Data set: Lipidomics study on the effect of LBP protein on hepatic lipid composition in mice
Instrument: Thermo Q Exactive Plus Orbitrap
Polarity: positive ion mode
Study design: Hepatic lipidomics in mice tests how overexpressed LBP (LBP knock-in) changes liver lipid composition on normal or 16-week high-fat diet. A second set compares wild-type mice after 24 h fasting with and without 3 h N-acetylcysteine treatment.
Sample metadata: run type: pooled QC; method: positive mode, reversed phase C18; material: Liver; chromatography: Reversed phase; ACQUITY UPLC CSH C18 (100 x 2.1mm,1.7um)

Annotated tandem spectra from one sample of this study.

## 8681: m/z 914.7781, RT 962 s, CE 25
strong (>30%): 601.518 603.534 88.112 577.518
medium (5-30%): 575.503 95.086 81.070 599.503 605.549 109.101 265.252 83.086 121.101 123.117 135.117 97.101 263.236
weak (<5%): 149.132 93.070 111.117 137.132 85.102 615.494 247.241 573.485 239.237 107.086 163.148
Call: Composition C57H104NO7+; not identified further. This ion alone may not settle the call. Confidence 0.95.

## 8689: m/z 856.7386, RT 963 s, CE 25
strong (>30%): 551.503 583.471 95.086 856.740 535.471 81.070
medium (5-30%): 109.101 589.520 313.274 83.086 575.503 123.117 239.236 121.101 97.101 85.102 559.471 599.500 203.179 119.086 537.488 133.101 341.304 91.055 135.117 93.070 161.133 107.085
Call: Lipid: TG 51:5 (C54H94O6, [M+NH4]+).

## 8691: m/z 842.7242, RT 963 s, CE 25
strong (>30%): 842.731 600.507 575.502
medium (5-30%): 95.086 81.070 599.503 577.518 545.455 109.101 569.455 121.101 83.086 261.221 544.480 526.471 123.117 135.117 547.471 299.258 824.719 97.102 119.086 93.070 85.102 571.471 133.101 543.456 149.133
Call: [M+NH4]+ of TG 50:5, C53H92O6 (rule-based lipid annotation).

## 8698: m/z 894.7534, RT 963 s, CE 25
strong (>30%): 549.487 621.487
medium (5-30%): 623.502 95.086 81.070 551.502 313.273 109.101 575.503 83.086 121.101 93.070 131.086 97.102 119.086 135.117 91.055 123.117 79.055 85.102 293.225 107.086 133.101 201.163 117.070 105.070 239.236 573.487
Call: [M+NH4]+ of TG 54:7, C57H96O6 (rule-based lipid annotation).

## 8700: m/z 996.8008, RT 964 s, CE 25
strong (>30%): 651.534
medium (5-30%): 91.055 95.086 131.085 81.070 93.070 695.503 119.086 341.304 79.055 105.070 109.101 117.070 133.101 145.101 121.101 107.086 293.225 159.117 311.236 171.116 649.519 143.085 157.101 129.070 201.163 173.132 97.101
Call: Best ion formula, uncertain: C65H106NO6+.

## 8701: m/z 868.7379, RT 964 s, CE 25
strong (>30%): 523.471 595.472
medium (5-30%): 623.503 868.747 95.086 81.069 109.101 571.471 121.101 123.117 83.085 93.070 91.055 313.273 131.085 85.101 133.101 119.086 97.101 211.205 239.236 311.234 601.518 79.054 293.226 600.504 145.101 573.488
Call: [M+NH4]+ of TG 52:6, C55H94O6 (rule-based lipid annotation). Sum composition; the individual chains are not resolved.

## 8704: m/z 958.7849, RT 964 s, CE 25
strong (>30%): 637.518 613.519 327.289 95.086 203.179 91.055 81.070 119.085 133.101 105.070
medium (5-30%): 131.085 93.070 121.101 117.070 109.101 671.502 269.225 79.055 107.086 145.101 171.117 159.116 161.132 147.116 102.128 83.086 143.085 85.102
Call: Composition C62H104NO6+; not identified further. Likely class: Glycerolipids. Confidence 0.98.

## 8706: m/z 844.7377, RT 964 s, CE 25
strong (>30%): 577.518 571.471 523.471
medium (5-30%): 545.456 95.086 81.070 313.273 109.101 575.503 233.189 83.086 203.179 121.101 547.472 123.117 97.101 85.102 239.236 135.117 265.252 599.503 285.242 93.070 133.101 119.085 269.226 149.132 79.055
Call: Level 3: TG 50:4 | C53H94O6 | [M+NH4]+. Only the total of carbons and double bonds is known.

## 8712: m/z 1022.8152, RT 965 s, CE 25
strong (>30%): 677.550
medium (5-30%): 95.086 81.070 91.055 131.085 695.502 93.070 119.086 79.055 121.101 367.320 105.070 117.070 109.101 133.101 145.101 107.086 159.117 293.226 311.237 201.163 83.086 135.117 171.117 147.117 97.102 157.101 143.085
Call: Best ion formula, uncertain: C67H108NO6+.

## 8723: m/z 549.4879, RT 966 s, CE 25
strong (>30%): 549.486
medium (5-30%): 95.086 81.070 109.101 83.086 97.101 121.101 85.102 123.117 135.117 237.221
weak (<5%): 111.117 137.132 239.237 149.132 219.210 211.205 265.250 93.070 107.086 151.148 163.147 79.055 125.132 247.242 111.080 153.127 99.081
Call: Ion C35H65O4+, likely [M+H-H2O]+ of C35H66O5; structure open. Likely class: Glycerolipids. Confidence 0.92.

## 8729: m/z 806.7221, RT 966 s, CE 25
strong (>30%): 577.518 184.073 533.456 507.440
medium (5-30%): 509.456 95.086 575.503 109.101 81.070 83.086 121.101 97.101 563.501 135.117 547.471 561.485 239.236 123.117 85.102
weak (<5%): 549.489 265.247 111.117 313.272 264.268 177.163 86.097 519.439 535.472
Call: triacylglycerol; TG 47:2; C50H92O6; [M+NH4]+. Sum composition; the individual chains are not resolved.

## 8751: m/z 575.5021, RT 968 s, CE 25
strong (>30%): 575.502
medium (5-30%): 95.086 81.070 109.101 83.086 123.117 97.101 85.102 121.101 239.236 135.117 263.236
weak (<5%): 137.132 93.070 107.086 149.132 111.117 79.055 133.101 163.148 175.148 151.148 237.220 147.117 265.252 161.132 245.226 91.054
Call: Composition C37H67O4+; not identified further. Likely class: Glycerolipids. Confidence 1.00.

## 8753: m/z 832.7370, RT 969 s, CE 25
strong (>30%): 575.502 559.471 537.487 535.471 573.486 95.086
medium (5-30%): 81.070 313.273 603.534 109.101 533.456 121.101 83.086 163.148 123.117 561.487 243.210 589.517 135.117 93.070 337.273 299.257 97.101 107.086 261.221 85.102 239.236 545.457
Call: triacylglycerol; TG 49:3; C52H94O6; [M+NH4]+. Sum composition; the individual chains are not resolved.

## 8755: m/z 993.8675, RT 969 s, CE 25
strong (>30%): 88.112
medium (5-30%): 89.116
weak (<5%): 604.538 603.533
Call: Unknown.

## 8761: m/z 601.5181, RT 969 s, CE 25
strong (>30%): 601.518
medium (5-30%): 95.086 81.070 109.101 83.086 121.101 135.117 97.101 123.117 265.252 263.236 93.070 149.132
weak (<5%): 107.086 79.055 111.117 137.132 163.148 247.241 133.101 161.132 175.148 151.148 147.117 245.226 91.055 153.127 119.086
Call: Ion C39H69O4+, likely [M+H-H2O]+ of C39H70O5; structure open. Likely class: Glycerolipids. Confidence 0.95.

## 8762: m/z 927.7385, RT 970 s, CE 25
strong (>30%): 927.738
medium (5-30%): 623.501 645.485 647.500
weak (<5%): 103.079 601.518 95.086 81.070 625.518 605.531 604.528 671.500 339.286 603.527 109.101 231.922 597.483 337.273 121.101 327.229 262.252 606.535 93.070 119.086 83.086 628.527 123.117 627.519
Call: Ion C59H100NaO6+, likely [M+Na]+ of C59H100O6; structure open. Likely class: Glycerolipids. Confidence 0.92.

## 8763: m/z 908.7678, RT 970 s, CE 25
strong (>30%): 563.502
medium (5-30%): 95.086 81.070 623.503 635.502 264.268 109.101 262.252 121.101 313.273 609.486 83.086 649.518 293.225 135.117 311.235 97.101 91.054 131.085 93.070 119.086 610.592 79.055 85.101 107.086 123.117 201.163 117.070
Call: Level 3: TG 55:7 | C58H98O6 | [M+NH4]+. Only the total of carbons and double bonds is known.

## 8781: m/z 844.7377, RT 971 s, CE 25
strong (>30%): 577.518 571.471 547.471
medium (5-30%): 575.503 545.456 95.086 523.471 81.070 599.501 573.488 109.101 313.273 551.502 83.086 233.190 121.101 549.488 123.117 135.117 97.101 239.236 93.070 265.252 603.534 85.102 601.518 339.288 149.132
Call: [M+NH4]+ of TG 50:4, C53H94O6 (rule-based lipid annotation).

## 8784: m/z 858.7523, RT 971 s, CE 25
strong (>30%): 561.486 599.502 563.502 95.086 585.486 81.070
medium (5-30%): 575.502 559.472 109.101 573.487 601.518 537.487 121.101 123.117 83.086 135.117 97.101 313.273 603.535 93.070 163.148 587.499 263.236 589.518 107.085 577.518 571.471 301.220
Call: triacylglycerol; TG 51:4; C54H96O6; [M+NH4]+. Sum composition; the individual chains are not resolved.

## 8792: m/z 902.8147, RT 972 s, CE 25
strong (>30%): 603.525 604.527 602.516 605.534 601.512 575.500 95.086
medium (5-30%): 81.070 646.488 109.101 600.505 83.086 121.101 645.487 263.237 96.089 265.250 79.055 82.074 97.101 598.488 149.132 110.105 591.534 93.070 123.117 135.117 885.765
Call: Composition C57H108NO6+; not identified further. Likely class: Glycerolipids. Confidence 0.96.

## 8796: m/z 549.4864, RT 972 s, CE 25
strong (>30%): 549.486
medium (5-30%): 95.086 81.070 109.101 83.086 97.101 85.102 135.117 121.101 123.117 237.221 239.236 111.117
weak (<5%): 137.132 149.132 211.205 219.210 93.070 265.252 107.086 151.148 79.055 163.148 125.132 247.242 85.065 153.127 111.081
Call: Composition C35H65O4+; not identified further. Likely class: Glycerolipids. Confidence 1.00.

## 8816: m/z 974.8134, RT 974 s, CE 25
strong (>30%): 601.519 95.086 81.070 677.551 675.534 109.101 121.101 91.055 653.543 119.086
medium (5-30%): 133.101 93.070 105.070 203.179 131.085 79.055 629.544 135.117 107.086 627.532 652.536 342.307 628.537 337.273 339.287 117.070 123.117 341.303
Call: triacylglycerol; TG 60:9; C63H104O6; [M+NH4]+. Sum composition; the individual chains are not resolved.
